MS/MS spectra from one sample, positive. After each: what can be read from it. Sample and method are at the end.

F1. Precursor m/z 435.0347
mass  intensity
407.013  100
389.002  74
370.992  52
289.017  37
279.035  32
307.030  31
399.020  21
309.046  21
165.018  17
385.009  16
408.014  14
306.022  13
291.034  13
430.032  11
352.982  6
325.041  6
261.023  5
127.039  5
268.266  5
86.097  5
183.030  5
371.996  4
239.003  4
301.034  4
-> No annotation. tR 0.5 min.

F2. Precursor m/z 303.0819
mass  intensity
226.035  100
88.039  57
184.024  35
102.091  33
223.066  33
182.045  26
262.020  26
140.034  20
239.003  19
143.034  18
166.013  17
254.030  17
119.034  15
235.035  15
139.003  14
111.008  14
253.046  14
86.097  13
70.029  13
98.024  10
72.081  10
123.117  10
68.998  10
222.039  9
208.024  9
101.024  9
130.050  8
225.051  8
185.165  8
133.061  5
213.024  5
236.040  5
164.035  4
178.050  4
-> Likely formula C11H14N2O8 ([M+H]+, ion C11H15N2O8+). Class: Carboxylic acids and derivatives. tR 0.6 min.
Peak assignments: 68.998 C3HO2+ | 70.029 C3H4NO+ | 72.081 C4H10N+ | 86.097 C5H12N+ | 88.039 C3H6NO2+ | 98.024 C4H4NO2+ | 101.024 C4H5O3+ | 102.091 C5H12NO+ | 111.008 C5H3O3+ | 119.034 C4H7O4+ | 123.117 C9H15+ | 130.050 C5H8NO3+ | 133.061 C4H9N2O3+ | 140.034 C6H6NO3+ | 143.034 C6H7O4+ | 164.035 C8H6NO3+ | 166.013 C7H4NO4+ | 178.050 C9H8NO3+ | 182.045 C8H8NO4+ | 184.024 C7H6NO5+ | 208.024 C9H6NO5+ | 222.039 C10H8NO5+ | 225.051 C9H9N2O5+ | 226.035 C9H8NO6+ | 235.035 C10H7N2O5+ | 253.046 C10H9N2O6+ | 254.030 C10H8NO7+

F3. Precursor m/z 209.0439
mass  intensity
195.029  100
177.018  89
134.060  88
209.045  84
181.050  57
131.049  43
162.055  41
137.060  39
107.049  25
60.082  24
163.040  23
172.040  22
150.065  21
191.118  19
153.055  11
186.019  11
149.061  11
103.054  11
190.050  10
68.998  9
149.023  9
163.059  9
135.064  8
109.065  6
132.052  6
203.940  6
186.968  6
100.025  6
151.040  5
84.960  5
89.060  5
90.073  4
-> The ion is C10H9O5+. tR 0.9 min.
Peak assignments: 68.998 C3HO2+ | 103.054 C8H7+ | 107.049 C7H7O+ | 109.065 C7H9O+ | 131.049 C9H7O+ | 137.060 C8H9O2+ | 149.023 C8H5O3+ | 153.055 C8H9O3+ | 163.040 C9H7O3+ | 177.018 C9H5O4+ | 181.050 C9H9O4+ | 195.029 C9H7O5+ | 209.045 precursor

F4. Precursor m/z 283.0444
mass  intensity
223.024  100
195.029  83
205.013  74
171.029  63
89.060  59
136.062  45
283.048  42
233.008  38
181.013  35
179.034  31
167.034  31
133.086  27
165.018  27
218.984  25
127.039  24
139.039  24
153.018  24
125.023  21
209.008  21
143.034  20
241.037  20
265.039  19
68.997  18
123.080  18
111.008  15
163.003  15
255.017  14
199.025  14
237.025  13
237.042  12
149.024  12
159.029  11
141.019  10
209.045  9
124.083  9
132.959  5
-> The ion is C12H11O8+. tR 0.5 min.
Peak assignments: 68.997 C3HO2+ | 111.008 C5H3O3+ | 125.023 C6H5O3+ | 127.039 C6H7O3+ | 139.039 C7H7O3+ | 141.019 C6H5O4+ | 143.034 C6H7O4+ | 149.024 C8H5O3+ | 153.018 C7H5O4+ | 159.029 C6H7O5+ | 165.018 C8H5O4+ | 167.034 C8H7O4+ | 171.029 C7H7O5+ | 179.034 C9H7O4+ | 181.013 C8H5O5+ | 195.029 C9H7O5+ | 199.025 C8H7O6+ | 209.008 C9H5O6+ | 209.045 C10H9O5+ | 223.024 C10H7O6+ | 283.048 precursor

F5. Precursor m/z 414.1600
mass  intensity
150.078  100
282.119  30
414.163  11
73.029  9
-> Likely formula C16H23N5O8 ([M+H]+, ion C16H24N5O8+). Class: Purine nucleosides. tR 0.6 min.
Chance of each structure for C16H23N5O8 [M+H]+: CNc1ncnc2c1ncn2C1OC(COC2OC(CO)C(O)C2O)C(O)C1O 0.19 | CNc1ncnc2c1ncn2C1OC(COC2OCC(O)C(O)C2O)C(O)C1O (in silico) 0.12 | something else 0.69
Peak assignments: 73.029 C3H5O2+ | 150.078 C6H8N5+ | 282.119 C11H16N5O4+ | 414.163 precursor

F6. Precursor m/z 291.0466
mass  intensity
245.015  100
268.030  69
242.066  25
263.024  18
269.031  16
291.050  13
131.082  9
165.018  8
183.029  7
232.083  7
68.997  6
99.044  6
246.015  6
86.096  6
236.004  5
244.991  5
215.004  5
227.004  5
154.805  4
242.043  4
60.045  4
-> Unassigned. tR 0.7 min.

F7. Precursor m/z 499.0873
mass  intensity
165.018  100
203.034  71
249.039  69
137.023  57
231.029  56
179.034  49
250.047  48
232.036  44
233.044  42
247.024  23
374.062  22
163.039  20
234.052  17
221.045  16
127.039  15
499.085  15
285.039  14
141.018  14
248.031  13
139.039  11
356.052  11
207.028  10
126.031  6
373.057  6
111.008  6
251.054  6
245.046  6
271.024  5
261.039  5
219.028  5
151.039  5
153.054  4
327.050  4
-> The ion is C24H19O12+. Class: Tannins. tR 0.5 min.
Peak assignments: 111.008 C5H3O3+ | 127.039 C6H7O3+ | 137.023 C7H5O3+ | 139.039 C7H7O3+ | 141.018 C6H5O4+ | 151.039 C8H7O3+ | 153.054 C8H9O3+ | 163.039 C9H7O3+ | 165.018 C8H5O4+ | 179.034 C9H7O4+ | 203.034 C11H7O4+ | 207.028 C10H7O5+ | 219.028 C11H7O5+ | 221.045 C11H9O5+ | 231.029 C12H7O5+ | 232.036 C12H8O5+• | 233.044 C12H9O5+ | 234.052 C12H10O5+• | 245.046 C13H9O5+ | 247.024 C12H7O6+ | 248.031 C12H8O6+• | 249.039 C12H9O6+ | 250.047 C12H10O6+• | 251.054 C12H11O6+ | 261.039 C13H9O6+ | 285.039 C15H9O6+ | 327.050 C17H11O7+ | 356.052 C18H12O8+• | 373.057 C18H13O9+ | 374.062 C18H14O9+• | 499.085 precursor

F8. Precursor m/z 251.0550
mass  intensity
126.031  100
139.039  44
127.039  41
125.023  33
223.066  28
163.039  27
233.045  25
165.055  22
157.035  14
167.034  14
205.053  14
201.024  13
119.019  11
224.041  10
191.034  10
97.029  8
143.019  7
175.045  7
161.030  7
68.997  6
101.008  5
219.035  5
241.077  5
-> Unassigned. tR 0.5 min.

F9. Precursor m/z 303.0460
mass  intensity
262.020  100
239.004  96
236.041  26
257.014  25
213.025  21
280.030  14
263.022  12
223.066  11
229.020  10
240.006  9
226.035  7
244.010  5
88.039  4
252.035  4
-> Level 4: C8H11ClF3N4O3+. tR 0.5 min.
Peak assignments: 88.039 C3H6NO2+ | 213.025 C6H8ClF2N2O2+ | 226.035 C7H8ClF3N3+ | 229.020 C6H8ClF2N2O3+ | 239.004 C7H6ClF2N2O3+ | 244.010 C6H6ClF3N3O2+ | 262.020 C6H8ClF3N3O3+

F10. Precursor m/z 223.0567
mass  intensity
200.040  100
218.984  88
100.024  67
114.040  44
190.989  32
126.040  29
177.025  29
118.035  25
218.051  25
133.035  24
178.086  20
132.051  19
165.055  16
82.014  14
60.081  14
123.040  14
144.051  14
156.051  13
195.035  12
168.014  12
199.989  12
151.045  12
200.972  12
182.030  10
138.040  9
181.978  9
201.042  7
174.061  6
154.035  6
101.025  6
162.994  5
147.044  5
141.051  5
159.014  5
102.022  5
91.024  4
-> Unassigned. tR 0.4 min.

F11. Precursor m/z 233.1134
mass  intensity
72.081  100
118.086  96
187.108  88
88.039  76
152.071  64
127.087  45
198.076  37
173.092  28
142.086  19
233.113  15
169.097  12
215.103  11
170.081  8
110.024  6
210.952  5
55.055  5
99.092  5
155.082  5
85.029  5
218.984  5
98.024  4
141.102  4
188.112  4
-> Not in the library, but it fragments like aspartylleucine (CC(C)CC(NC(=O)C(N)CC(=O)O)C(=O)O) offset by -14.0157 = -CH2. Likely C9H16N2O5, observed as [M+H]+. Suggests one CH2 fewer (demethylated form or lower homolog). The formula is firmer than the structure. tR 0.4 min.
Peak assignments: 55.055 C4H7+ | 72.081 C4H10N+ | 88.039 C3H6NO2+ | 98.024 C4H4NO2+ | 99.092 C5H11N2+ | 110.024 C5H4NO2+ | 118.086 C5H12NO2+ | 127.087 C6H11N2O+ | 141.102 C7H13N2O+ | 142.086 C7H12NO2+ | 152.071 C8H10NO2+ | 155.082 C7H11N2O2+ | 169.097 C8H13N2O2+ | 170.081 C8H12NO3+ | 173.092 C7H13N2O3+ | 187.108 C8H15N2O3+ | 198.076 C9H12NO4+ | 215.103 C9H15N2O4+ | 233.113 precursor

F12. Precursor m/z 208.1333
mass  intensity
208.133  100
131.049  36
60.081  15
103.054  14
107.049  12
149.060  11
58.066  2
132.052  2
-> C12H17NO2, [M+H]+: Phenylalanine betaine or an isomer (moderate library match). C[N+](C)(C)C(Cc1ccccc1)C(=O)[O-]. Class: Carboxylic acids and derivatives. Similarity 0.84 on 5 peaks. tR 0.5 min.
Peak assignments: 60.081 C3H10N+ | 107.049 C7H7O+ | 131.049 C9H7O+ | 149.060 C9H9O2+ | 208.133 precursor

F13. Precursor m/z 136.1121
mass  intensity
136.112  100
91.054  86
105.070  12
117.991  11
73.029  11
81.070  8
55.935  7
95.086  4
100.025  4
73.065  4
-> The ion is C9H14N+. tR 0.9 min.
Peak assignments: 81.070 C6H9+ | 91.054 C7H7+ | 95.086 C7H11+ | 105.070 C8H9+ | 136.112 precursor

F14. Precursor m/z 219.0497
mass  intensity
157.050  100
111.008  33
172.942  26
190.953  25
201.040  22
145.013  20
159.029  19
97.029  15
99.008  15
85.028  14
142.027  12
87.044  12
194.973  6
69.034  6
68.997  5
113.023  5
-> The ion is C8H11O7+. tR 0.9 min.
Peak assignments: 68.997 C3HO2+ | 69.034 C4H5O+ | 85.028 C4H5O2+ | 87.044 C4H7O2+ | 97.029 C5H5O2+ | 99.008 C4H3O3+ | 111.008 C5H3O3+ | 113.023 C5H5O3+ | 142.027 C6H6O4+• | 145.013 C5H5O5+ | 157.050 C7H9O4+ | 159.029 C6H7O5+ | 201.040 C8H9O6+

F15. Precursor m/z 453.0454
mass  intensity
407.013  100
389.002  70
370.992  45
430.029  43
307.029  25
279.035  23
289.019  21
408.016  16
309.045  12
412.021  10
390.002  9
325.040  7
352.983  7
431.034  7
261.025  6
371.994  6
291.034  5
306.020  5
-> Unknown. tR 0.5 min.

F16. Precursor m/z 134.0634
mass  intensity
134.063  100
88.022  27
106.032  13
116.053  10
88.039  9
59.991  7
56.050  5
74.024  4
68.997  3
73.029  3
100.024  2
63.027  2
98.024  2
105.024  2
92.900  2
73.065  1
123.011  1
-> Likely formula C5H11NOS ([M+H]+, ion C5H12NOS+). tR 0.7 min.
Peak assignments: 56.050 C3H6N+ | 59.991 CH2NS+ | 63.027 C2H7S+ | 73.065 C4H9O+ | 88.022 C3H6NS+ | 106.032 C3H8NOS+ | 116.053 C5H10NS+ | 134.063 precursor

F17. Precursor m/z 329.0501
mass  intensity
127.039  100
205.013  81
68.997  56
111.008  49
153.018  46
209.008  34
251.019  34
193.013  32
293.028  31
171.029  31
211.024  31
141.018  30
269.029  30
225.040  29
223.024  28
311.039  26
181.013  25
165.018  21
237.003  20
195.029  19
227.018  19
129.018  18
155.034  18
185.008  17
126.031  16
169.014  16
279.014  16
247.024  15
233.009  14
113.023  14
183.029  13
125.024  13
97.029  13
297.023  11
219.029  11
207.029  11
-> The ion is C13H13O10+. tR 0.6 min.
Peak assignments: 68.997 C3HO2+ | 97.029 C5H5O2+ | 111.008 C5H3O3+ | 113.023 C5H5O3+ | 125.024 C6H5O3+ | 126.031 C6H6O3+• | 127.039 C6H7O3+ | 129.018 C5H5O4+ | 141.018 C6H5O4+ | 153.018 C7H5O4+ | 155.034 C7H7O4+ | 165.018 C8H5O4+ | 169.014 C7H5O5+ | 171.029 C7H7O5+ | 181.013 C8H5O5+ | 183.029 C8H7O5+ | 185.008 C7H5O6+ | 193.013 C9H5O5+ | 195.029 C9H7O5+ | 207.029 C10H7O5+ | 209.008 C9H5O6+ | 211.024 C9H7O6+ | 219.029 C11H7O5+ | 223.024 C10H7O6+ | 225.040 C10H9O6+ | 227.018 C9H7O7+ | 247.024 C12H7O6+ | 251.019 C11H7O7+ | 269.029 C11H9O8+ | 279.014 C12H7O8+ | 293.028 C13H9O8+ | 297.023 C12H9O9+ | 311.039 C13H11O9+

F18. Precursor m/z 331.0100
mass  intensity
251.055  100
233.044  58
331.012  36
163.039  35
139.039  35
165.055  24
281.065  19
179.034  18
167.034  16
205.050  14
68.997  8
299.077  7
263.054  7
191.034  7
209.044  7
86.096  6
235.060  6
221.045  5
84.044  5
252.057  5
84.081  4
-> Likely formula C12H10O9S ([M+H]+, ion C12H11O9S+). Class: Organic sulfuric acids and derivatives. tR 0.8 min.
Chance of each structure for C12H10O9S [M+H]+: O=S(=O)(O)Oc1cc(O)c(-c2c(O)cc(O)cc2O)c(O)c1 0.41 | O=S(=O)(O)Oc1cc(O)cc(O)c1-c1c(O)cc(O)cc1O (in silico) 0.08 | something else 0.51
Peak assignments: 68.997 C3HO2+ | 139.039 C7H7O3+ | 163.039 C9H7O3+ | 165.055 C9H9O3+ | 167.034 C8H7O4+ | 179.034 C9H7O4+ | 191.034 C10H7O4+ | 205.050 C11H9O4+ | 209.044 C10H9O5+ | 221.045 C11H9O5+ | 233.044 C12H9O5+ | 235.060 C12H11O5+ | 251.055 C12H11O6+ | 331.012 precursor

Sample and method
Source given for the study: environmental samples
MS platform: Q Exactive
Preparation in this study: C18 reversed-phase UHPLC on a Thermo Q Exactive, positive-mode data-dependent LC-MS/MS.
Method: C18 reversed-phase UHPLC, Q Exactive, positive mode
Title: EMP 500 Metabolomics
Tags: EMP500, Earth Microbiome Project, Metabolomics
